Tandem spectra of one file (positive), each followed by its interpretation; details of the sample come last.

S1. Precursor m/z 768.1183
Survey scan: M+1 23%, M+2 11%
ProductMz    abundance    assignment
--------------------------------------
88.0212      2
99.0540      2
136.0614     6
142.0863     3
159.0586     5            C6H11N2OS+
184.0990     3
243.1174     6
261.1252     100
262.1288     7
263.1175     3
410.0224     4
428.0326     15
520.0093     2
768.1166     17           C21H37N7O16P3S+ (precursor)
Call: [M+H]+ of C21H36N7O16P3S: Coenzyme a, CC(C)(COP(=O)(O)OP(=O)(O)OCC1OC(n2cnc3c(N)ncnc32)C(O)C1OP(=O)(O)O)C(O)C(=O)NCCC(=O)NCCS, or an isomer much like it. Class: Purine nucleotides. Eluted at 9.3 min. Collision energy 15.
Candidates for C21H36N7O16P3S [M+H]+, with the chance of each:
  Coenzyme a, CC(C)(COP(=O)(O)OP(=O)(O)OCC1OC(n2cnc3c(N)ncnc32)C(O)C1OP(=O)(O)O)C(O)C(=O)NCCC(=O)NCCS (0.47)
  other (0.53)

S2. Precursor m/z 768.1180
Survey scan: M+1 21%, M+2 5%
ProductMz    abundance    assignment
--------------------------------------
88.0204      4            C3H6NS+
136.0628     15
141.0475     3
184.0967     10
243.1165     8
261.1262     100
262.1256     11
263.1256     3
270.8452     3
341.0923     3
428.0323     13
546.9531     3
679.6833     3
768.1155     19           C21H37N7O16P3S+ (precursor)
Call: Formula C21H36N7O16P3S, ion [M+H]+. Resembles Coenzyme a (CC(C)(COP(=O)(O)OP(=O)(O)OCC1OC(n2cnc3c(N)ncnc32)C(O)C1OP(=O)(O)O)C(O)C(=O)NCCC(=O)NCCS) but not peak for peak; possibly an isomer. Class: Purine nucleotides. Eluted at 9.3 min. Collision energy 15.

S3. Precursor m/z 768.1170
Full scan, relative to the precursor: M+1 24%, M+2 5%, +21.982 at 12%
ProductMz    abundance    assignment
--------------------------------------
73.0485      10
88.0200      8            C3H6NS+
162.0326     10
184.0919     8
261.1250     100
262.1299     9
410.0223     9
428.0307     9
526.2033     8
643.9443     8
648.4911     14
669.2350     9
712.4811     21
768.1274     21           C21H37N7O16P3S+ (precursor)
Call: [M+H]+ of C21H36N7O16P3S: Coenzyme a, CC(C)(COP(=O)(O)OP(=O)(O)OCC1OC(n2cnc3c(N)ncnc32)C(O)C1OP(=O)(O)O)C(O)C(=O)NCCC(=O)NCCS, or an isomer much like it. Class: Purine nucleotides. Eluted at 9.5 min. Collision energy 15.
Candidates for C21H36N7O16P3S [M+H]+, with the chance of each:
  Coenzyme a, CC(C)(COP(=O)(O)OP(=O)(O)OCC1OC(n2cnc3c(N)ncnc32)C(O)C1OP(=O)(O)O)C(O)C(=O)NCCC(=O)NCCS (0.34)
  CC(C)(COP(=O)(O)OP(=O)(O)OCC1OC(n2cnc3c(N)ncnc32)C(OP(=O)(O)O)C1O)C(O)C(=O)NCCC(=O)NCCS (0.25)
  CC(C)(CC(O)C(=O)NCCC(=O)NCCS)OP(=O)(O)OP(=O)(O)OCC1OC(n2cnc3c(N)ncnc32)C(O)C1OP(=O)(O)O (0.14)
  CC(C)(COP(=O)(OCC1OC(n2cnc3c(N)ncnc32)C(O)C1OP(=O)(O)O)OP(=O)(O)O)C(O)C(=O)NCCC(=O)NCCS (0.05)
  other (0.22)

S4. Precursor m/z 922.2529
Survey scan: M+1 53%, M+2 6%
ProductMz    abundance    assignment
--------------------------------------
57.0331      9            C3H5O+
136.0618     11
186.8197     12
231.9852     11
388.8721     12
415.2610     100
416.2616     16
428.0327     16
818.1159     14
827.2951     9
900.2570     10
901.5186     9
922.2452     19           C31H55N7O17P3S+ (precursor)
922.2620     16           C31H55N7O17P3S+ (precursor)
Call: Ion C31H55N7O17P3S+, likely [M+H]+ of C31H54N7O17P3S; structure open. Class: Fatty Acyls. Eluted at 9.6 min. Collision energy 15.
Candidates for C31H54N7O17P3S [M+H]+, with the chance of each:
  decanoyl-CoA, CCCCCCCCCC(=O)SCCNC(=O)CCNC(=O)C(O)C(C)(C)COP(=O)(O)OP(=O)(O)OCC1OC(n2cnc3c(N)ncnc32)C(O)C1OP(=O)(O)O (0.46)
  3-methylnonanoyl-CoA, CCCCCCC(C)CC(=O)SCCNC(=O)CCNC(=O)C(O)C(C)(C)COP(=O)(O)OP(=O)(O)OCC1OC(n2cnc3c(N)ncnc32)C(O)C1OP(=O)(O)O (0.20)
  CCCCC(C)CCCC(=O)SCCNC(=O)CCNC(=O)C(O)C(C)(C)COP(=O)(O)OP(=O)(O)OCC1OC(n2cnc3c(N)ncnc32)C(O)C1OP(=O)(O)O (0.05)
  CCC(C)CCCCCC(=O)SCCNC(=O)CCNC(=O)C(O)C(C)(C)COP(=O)(O)OP(=O)(O)OCC1OC(n2cnc3c(N)ncnc32)C(O)C1OP(=O)(O)O (0.04)
  CC(C)CCCCCCC(=O)SCCNC(=O)CCNC(=O)C(O)C(C)(C)COP(=O)(O)OP(=O)(O)OCC1OC(n2cnc3c(N)ncnc32)C(O)C1OP(=O)(O)O (0.03)
  other (0.22)

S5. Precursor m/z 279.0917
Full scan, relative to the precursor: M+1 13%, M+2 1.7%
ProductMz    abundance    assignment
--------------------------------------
128.0624     6
132.0804     15
153.0692     8
154.0774     10
171.0349     17
174.0497     5
174.0584     12
201.0451     100          C12H10OP+ from *P(=O)(c1ccccc1)c1ccccc1
201.2072     8
202.0523     28
244.2125     6
260.1622     9
262.8206     39
279.0943     30           C18H16OP+ (precursor)
Call: Best structure, with high confidence: Triphenylphosphine oxide, O=P(c1ccccc1)(c1ccccc1)c1ccccc1 (C18H15OP, [M+H]+). Class: Benzene and substituted derivatives. Eluted at 9.6 min. Collision energy 15.
Candidates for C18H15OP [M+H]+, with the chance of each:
  Triphenylphosphine oxide, O=P(c1ccccc1)(c1ccccc1)c1ccccc1 (0.95)
  other (0.05)

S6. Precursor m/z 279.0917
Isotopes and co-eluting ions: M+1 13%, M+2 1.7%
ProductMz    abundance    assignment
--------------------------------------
83.0481      5
129.0703     6
130.1061     5
153.0685     6
154.0765     10
171.0910     4
172.0401     4
173.0424     4
174.8927     7
183.0368     4
200.0761     5
201.0453     100          C12H10OP+ (loss of C6H6)
240.1346     7
279.0919     67           C18H16OP+ (precursor)
Call: Ion C18H16OP+, likely [M+H]+ of C18H15OP; structure open. Class: Benzene and substituted derivatives. Eluted at 9.6 min. Collision energy 15.
Candidates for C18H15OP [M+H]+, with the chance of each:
  Triphenylphosphine oxide, O=P(c1ccccc1)(c1ccccc1)c1ccccc1 (0.10)
  other (0.90)

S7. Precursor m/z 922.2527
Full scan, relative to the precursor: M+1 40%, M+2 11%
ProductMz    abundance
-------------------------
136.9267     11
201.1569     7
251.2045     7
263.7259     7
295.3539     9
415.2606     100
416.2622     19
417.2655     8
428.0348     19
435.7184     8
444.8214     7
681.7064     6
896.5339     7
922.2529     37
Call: Ion C31H55N7O17P3S+, likely [M+H]+ of C31H54N7O17P3S; structure open. Class: Fatty Acyls. Eluted at 9.6 min. Collision energy 15.
Candidates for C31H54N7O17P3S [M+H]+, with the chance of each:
  decanoyl-CoA, CCCCCCCCCC(=O)SCCNC(=O)CCNC(=O)C(O)C(C)(C)COP(=O)(O)OP(=O)(O)OCC1OC(n2cnc3c(N)ncnc32)C(O)C1OP(=O)(O)O (0.46)
  3-methylnonanoyl-CoA, CCCCCCC(C)CC(=O)SCCNC(=O)CCNC(=O)C(O)C(C)(C)COP(=O)(O)OP(=O)(O)OCC1OC(n2cnc3c(N)ncnc32)C(O)C1OP(=O)(O)O (0.18)
  CCCC(C)CCCCC(=O)SCCNC(=O)CCNC(=O)C(O)C(C)(C)COP(=O)(O)OP(=O)(O)OCC1OC(n2cnc3c(N)ncnc32)C(O)C1OP(=O)(O)O (0.06)
  CCC(C)CCCCCC(=O)SCCNC(=O)CCNC(=O)C(O)C(C)(C)COP(=O)(O)OP(=O)(O)OCC1OC(n2cnc3c(N)ncnc32)C(O)C1OP(=O)(O)O (0.05)
  CC(C)CCCCCCC(=O)SCCNC(=O)CCNC(=O)C(O)C(C)(C)COP(=O)(O)OP(=O)(O)OCC1OC(n2cnc3c(N)ncnc32)C(O)C1OP(=O)(O)O (0.04)
  other (0.21)

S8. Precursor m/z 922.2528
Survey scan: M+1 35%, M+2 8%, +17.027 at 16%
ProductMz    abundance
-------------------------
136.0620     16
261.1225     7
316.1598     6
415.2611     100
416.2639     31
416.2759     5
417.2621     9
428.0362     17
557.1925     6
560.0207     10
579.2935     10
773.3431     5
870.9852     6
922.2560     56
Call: Ion C31H55N7O17P3S+, likely [M+H]+ of C31H54N7O17P3S; structure open. Class: Fatty Acyls. Eluted at 9.6 min. Collision energy 15.
Candidates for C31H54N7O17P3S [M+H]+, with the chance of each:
  decanoyl-CoA, CCCCCCCCCC(=O)SCCNC(=O)CCNC(=O)C(O)C(C)(C)COP(=O)(O)OP(=O)(O)OCC1OC(n2cnc3c(N)ncnc32)C(O)C1OP(=O)(O)O (0.53)
  CCC(C)CCCCCC(=O)SCCNC(=O)CCNC(=O)C(O)C(C)(C)COP(=O)(O)OP(=O)(O)OCC1OC(n2cnc3c(N)ncnc32)C(O)C1OP(=O)(O)O (0.06)
  CC(C)CCCCCCC(=O)SCCNC(=O)CCNC(=O)C(O)C(C)(C)COP(=O)(O)OP(=O)(O)OCC1OC(n2cnc3c(N)ncnc32)C(O)C1OP(=O)(O)O (0.06)
  CCCCCC(C)CCC(=O)SCCNC(=O)CCNC(=O)C(O)C(C)(C)COP(=O)(O)OP(=O)(O)OCC1OC(n2cnc3c(N)ncnc32)C(O)C1OP(=O)(O)O (0.06)
  CCCC(C)CCCCC(=O)SCCNC(=O)CCNC(=O)C(O)C(C)(C)COP(=O)(O)OP(=O)(O)OCC1OC(n2cnc3c(N)ncnc32)C(O)C1OP(=O)(O)O (0.05)
  other (0.24)

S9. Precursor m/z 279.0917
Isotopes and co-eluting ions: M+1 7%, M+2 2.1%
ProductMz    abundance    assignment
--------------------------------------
86.9612      4
106.0660     5
122.9648     4
133.0206     6
165.0518     6
171.0368     6
183.0320     4
201.0458     100          C12H10OP+ from *P(=O)(c1ccccc1)c1ccccc1
202.0453     7
224.2708     6
234.2576     9
236.8514     5
237.0963     5
279.0918     35           C18H16OP+ (precursor)
Call: Best structure, with high confidence: Triphenylphosphine oxide, O=P(c1ccccc1)(c1ccccc1)c1ccccc1 (C18H15OP, [M+H]+). Class: Benzene and substituted derivatives. Eluted at 9.7 min. Collision energy 15.
Candidates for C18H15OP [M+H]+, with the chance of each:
  Triphenylphosphine oxide, O=P(c1ccccc1)(c1ccccc1)c1ccccc1 (0.91)
  other (0.09)

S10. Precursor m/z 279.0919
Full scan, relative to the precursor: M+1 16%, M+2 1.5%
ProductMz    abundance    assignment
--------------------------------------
66.9370      5
115.0541     7
133.0191     7
163.8466     5
171.0362     16
172.7876     5
183.0334     7
199.0295     4            C12H8OP+ (loss of C6H8)
200.1565     17
201.0456     100          C12H10OP+ from *P(=O)(c1ccccc1)c1ccccc1
201.1418     6
201.1534     6
220.8613     12
279.0919     89           C18H16OP+ (precursor)
Call: Best structure, with high confidence: Triphenylphosphine oxide, O=P(c1ccccc1)(c1ccccc1)c1ccccc1 (C18H15OP, [M+H]+). Class: Benzene and substituted derivatives. Eluted at 9.7 min. Collision energy 15.
Candidates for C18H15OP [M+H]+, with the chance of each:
  Triphenylphosphine oxide, O=P(c1ccccc1)(c1ccccc1)c1ccccc1 (1.00)
  other (0.00)

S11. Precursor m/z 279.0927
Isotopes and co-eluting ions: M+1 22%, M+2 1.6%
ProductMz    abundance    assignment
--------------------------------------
77.0395      14
108.0798     9
123.0933     9
154.0311     11
163.1089     10
170.0280     12
171.0340     19
174.0526     7
183.0349     17
201.0459     100          C12H10OP+ from *P(=O)(c1ccccc1)c1ccccc1
202.0503     15
219.0612     9
263.1383     9
279.0933     60           C18H16OP+ (precursor)
Call: Best structure, with high confidence: Triphenylphosphine oxide, O=P(c1ccccc1)(c1ccccc1)c1ccccc1 (C18H15OP, [M+H]+). Class: Benzene and substituted derivatives. Eluted at 9.8 min. Collision energy 15.
Candidates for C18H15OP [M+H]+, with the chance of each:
  Triphenylphosphine oxide, O=P(c1ccccc1)(c1ccccc1)c1ccccc1 (0.95)
  other (0.05)

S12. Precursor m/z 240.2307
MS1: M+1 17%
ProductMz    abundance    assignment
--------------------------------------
67.0529      3            C5H7+
95.0493      5            C6H7O+
95.0847      4            C7H11+
96.0911      5
109.0999     3            C8H13+
124.1139     5
183.1769     5
202.1367     2
207.2189     3
240.2306     100          C15H30NO+ (precursor)
Call: Ion formula C15H30NO+; adduct and structure open. Possibly formed in the source. Eluted at 9.8 min. Collision energy 15.

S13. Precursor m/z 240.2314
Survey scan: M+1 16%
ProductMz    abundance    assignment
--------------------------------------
71.0856      2            C5H11+
72.0887      5
81.0708      11           C6H9+
95.0854      11           C7H11+
109.1019     11           C8H13+
165.1637     5            C12H21+ (loss of C3H9NO)
240.2308     100          C15H30NO+ (precursor)
Call: Ion formula C15H30NO+; adduct and structure open. Eluted at 9.9 min. Collision energy 15.

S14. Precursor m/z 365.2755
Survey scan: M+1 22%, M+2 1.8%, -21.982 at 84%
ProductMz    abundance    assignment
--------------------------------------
67.0532      8
142.1207     6            C8H16NO+
240.2312     83           C15H30NO+
241.2343     9
248.1394     6
248.2422     5
262.2125     39
263.2149     8
307.2693     100          C17H36N2NaO+ (loss of C2H2O2)
308.2660     5
308.2722     6
324.1526     5
332.2289     5
365.2753     66           C19H38N2NaO3+ (precursor)
Call: [M+Na]+ of C19H38N2O3: Lauramidopropyl betaine, CCCCCCCCCCCC(=O)NCCC[N+](C)(C)CC(=O)[O-], or an isomer much like it. Eluted at 9.9 min. Collision energy 15.
Candidates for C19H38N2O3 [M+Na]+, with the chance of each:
  Lauramidopropyl betaine, CCCCCCCCCCCC(=O)NCCC[N+](C)(C)CC(=O)[O-] (0.93)
  other (0.07)

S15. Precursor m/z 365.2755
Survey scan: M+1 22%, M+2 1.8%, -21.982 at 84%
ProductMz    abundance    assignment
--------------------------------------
123.1163     7            C9H15+
125.0824     7
126.0514     10           C4H9NNaO2+
225.0990     8
238.8358     16
240.2304     82           C15H30NO+
262.2106     22           C15H29NNaO+
262.2164     8            C17H28NO+
263.2205     11
303.8683     8
307.2698     100
308.2722     48
324.1877     10
365.2746     57           C19H38N2NaO3+ (precursor)
Call: [M+Na]+ of C19H38N2O3: Lauramidopropyl betaine, CCCCCCCCCCCC(=O)NCCC[N+](C)(C)CC(=O)[O-], or an isomer much like it. Eluted at 9.9 min. Collision energy 15.
Candidates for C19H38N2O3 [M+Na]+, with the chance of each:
  Lauramidopropyl betaine, CCCCCCCCCCCC(=O)NCCC[N+](C)(C)CC(=O)[O-] (0.92)
  other (0.08)

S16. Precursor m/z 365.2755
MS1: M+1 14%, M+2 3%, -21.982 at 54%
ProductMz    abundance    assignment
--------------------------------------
81.0687      9
102.9823     6
126.0523     13           C4H9NNaO2+
137.0956     11           C9H13O+
185.0860     6
235.1522     8
240.2297     50           C15H30NO+
240.2347     18
241.2319     12
242.1029     7
262.2157     28
307.2724     100
308.2769     10
321.2880     15           C18H38N2NaO+ (loss of CO2)
Call: [M+Na]+ of C19H38N2O3: Lauramidopropyl betaine, CCCCCCCCCCCC(=O)NCCC[N+](C)(C)CC(=O)[O-], or an isomer much like it. Class: Carboxylic acids and derivatives. Eluted at 9.9 min. Collision energy 15.
Candidates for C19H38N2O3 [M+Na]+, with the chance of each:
  Lauramidopropyl betaine, CCCCCCCCCCCC(=O)NCCC[N+](C)(C)CC(=O)[O-] (0.92)
  other (0.08)

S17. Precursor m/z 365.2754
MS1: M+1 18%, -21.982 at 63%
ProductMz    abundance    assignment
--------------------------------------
126.0492     9
179.1037     6            C9H16NaO2+
184.1781     8
240.2240     9
240.2318     31           C15H30NO+
241.2365     11
262.2153     61
264.2214     9
290.1732     12
307.2693     68           C17H36N2NaO+ (loss of C2H2O2)
307.8664     7
308.2779     29
309.2753     7
365.2754     100          C19H38N2NaO3+ (precursor)
Call: [M+Na]+ of C19H38N2O3: Lauramidopropyl betaine, CCCCCCCCCCCC(=O)NCCC[N+](C)(C)CC(=O)[O-], or an isomer much like it. Class: Carboxylic acids and derivatives. Eluted at 9.9 min. Collision energy 15.
Candidates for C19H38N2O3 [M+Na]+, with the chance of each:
  Lauramidopropyl betaine, CCCCCCCCCCCC(=O)NCCC[N+](C)(C)CC(=O)[O-] (0.93)
  other (0.07)

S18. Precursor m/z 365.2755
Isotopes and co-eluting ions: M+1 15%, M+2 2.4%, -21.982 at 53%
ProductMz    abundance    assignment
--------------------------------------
118.0728     9
135.1148     10
205.0311     6
240.2288     49           C15H30NO+
241.2355     18
248.7727     39
262.1887     5
262.2108     19           C15H29NNaO+
264.1609     7
280.3018     4
307.2725     100
309.2754     4
340.7220     12
365.2732     40           C19H38N2NaO3+ (precursor)
Call: [M+Na]+ of C19H38N2O3: Lauramidopropyl betaine, CCCCCCCCCCCC(=O)NCCC[N+](C)(C)CC(=O)[O-], or an isomer much like it. Class: Carboxylic acids and derivatives. Eluted at 10.0 min. Collision energy 15.
Candidates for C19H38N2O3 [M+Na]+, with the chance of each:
  Lauramidopropyl betaine, CCCCCCCCCCCC(=O)NCCC[N+](C)(C)CC(=O)[O-] (0.91)
  other (0.09)

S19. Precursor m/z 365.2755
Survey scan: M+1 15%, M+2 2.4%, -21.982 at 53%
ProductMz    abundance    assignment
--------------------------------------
119.0850     15           C9H11+
126.0522     10           C4H9NNaO2+
180.1017     8            C10H14NO2+
183.1766     7
211.1088     9
240.2309     34           C15H30NO+
241.2306     8
262.2118     8            C15H29NNaO+
307.2705     100
308.2692     8
341.8018     8
353.1394     8
365.2729     38           C19H38N2NaO3+ (precursor)
365.2790     39           C19H38N2NaO3+ (precursor)
Call: [M+Na]+ of C19H38N2O3: Lauramidopropyl betaine, CCCCCCCCCCCC(=O)NCCC[N+](C)(C)CC(=O)[O-], or an isomer much like it. Class: Carboxylic acids and derivatives. Eluted at 10.0 min. Collision energy 15.
Candidates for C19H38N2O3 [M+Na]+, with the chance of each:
  Lauramidopropyl betaine, CCCCCCCCCCCC(=O)NCCC[N+](C)(C)CC(=O)[O-] (0.92)
  other (0.08)

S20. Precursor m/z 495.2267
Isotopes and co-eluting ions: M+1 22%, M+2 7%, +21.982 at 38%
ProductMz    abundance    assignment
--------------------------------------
114.0368     10           C5H8NS+
124.0756     8            C7H10NO+
165.0294     6
166.0852     8            C9H12NO2+
192.0415     80
193.0438     7
210.0519     10
222.0521     15
243.1133     7
264.0619     88
265.0649     6
323.0790     16           C11H20N2O5PS+
341.0918     100          C11H22N2O6PS+
342.0925     11
Call: Ion formula C21H40N2O7PS+; adduct and structure open. Another ion of the same compound would help confirm this. Eluted at 10.0 min. Collision energy 15.

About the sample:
MS platform: Waters SYNAPT G2-S
